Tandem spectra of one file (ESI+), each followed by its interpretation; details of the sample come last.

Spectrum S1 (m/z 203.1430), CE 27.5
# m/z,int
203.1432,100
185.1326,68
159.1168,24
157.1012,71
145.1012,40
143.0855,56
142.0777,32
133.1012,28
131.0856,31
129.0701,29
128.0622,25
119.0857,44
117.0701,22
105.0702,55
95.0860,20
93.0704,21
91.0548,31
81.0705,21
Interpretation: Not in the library, but it fragments like Atractylenolide I (C=C1CCCC2(C)C=C3OC(=O)C(C)=C3CC12) offset by -27.9949 = -CO. Ion C14H19O+, neutral C14H18O. The link is tentative.
Peak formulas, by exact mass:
81.0705 = C6H9+
91.0548 = C7H7+
93.0704 = C7H9+
95.0860 = C7H11+
105.0702 = C8H9+ (C6H10O lost)
117.0701 = C9H9+ (C5H10O lost)
119.0857 = C9H11+ (C5H8O lost)
128.0622 = C10H8+•
129.0701 = C10H9+ (C4H10O lost)
131.0856 = C10H11+ (C4H8O lost)
133.1012 = C10H13+ (C4H6O lost)
142.0777 = C11H10+•
143.0855 = C11H11+ (C3H8O lost)
145.1012 = C11H13+ (C3H6O lost)
157.1012 = C12H13+ (C2H6O lost)
159.1168 = C12H15+ (C2H4O lost)
185.1326 = C14H17+ (H2O lost)
203.1432 = C14H19O+ (precursor)

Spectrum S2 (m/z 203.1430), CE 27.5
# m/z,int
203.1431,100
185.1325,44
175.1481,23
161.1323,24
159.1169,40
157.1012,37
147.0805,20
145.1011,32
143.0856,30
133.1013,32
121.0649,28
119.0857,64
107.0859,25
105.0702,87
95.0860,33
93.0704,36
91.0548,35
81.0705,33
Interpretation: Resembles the [M+H-H2O]+ spectrum of 8a-methyl-3,5-dimethylidene-dodecahydronaphtho[2,3-b]furan-2-one (C=C1C(=O)OC2CC3(C)CCCC(=C)C3CC12, m/z 215.1430); the precursor differs by -C. Ion formula C14H19O+. Treat the relationship as a lead only.
Peak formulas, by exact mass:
81.0705 = C6H9+
91.0548 = C7H7+
93.0704 = C7H9+
95.0860 = C7H11+
105.0702 = C8H9+ (C6H10O lost)
107.0859 = C8H11+ (C6H8O lost)
119.0857 = C9H11+ (C5H8O lost)
121.0649 = C8H9O+ (C6H10 lost)
133.1013 = C10H13+ (C4H6O lost)
143.0856 = C11H11+ (C3H8O lost)
145.1011 = C11H13+ (C3H6O lost)
147.0805 = C10H11O+ (C4H8 lost)
157.1012 = C12H13+ (C2H6O lost)
159.1169 = C12H15+ (C2H4O lost)
161.1323 = C12H17+ (C2H2O lost)
175.1481 = C13H19+ (CO lost)
185.1325 = C14H17+ (H2O lost)
203.1431 = C14H19O+ (precursor)

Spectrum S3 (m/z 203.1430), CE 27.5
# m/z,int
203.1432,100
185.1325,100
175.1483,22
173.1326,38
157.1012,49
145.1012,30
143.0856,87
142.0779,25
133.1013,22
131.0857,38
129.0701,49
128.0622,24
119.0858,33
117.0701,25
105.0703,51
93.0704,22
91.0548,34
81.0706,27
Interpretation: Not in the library, but it fragments like Atractylenolide I (C=C1CCCC2(C)C=C3OC(=O)C(C)=C3CC12) offset by -27.9949 = -CO. So [M+H]+ of C14H18O. The link is tentative.
Peak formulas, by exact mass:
81.0706 = C6H9+
91.0548 = C7H7+
93.0704 = C7H9+
105.0703 = C8H9+ (C6H10O lost)
117.0701 = C9H9+ (C5H10O lost)
119.0858 = C9H11+ (C5H8O lost)
128.0622 = C10H8+•
129.0701 = C10H9+ (C4H10O lost)
131.0857 = C10H11+ (C4H8O lost)
133.1013 = C10H13+ (C4H6O lost)
142.0779 = C11H10+•
143.0856 = C11H11+ (C3H8O lost)
145.1012 = C11H13+ (C3H6O lost)
157.1012 = C12H13+ (C2H6O lost)
185.1325 = C14H17+ (H2O lost)
203.1432 = C14H19O+ (precursor)

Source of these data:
Source given for the study: Liriodendron chinense
Acquired on: Q Exactive
Project: Reference metabolome of Liriodendron chinense, several tissues, redundant spectra removed
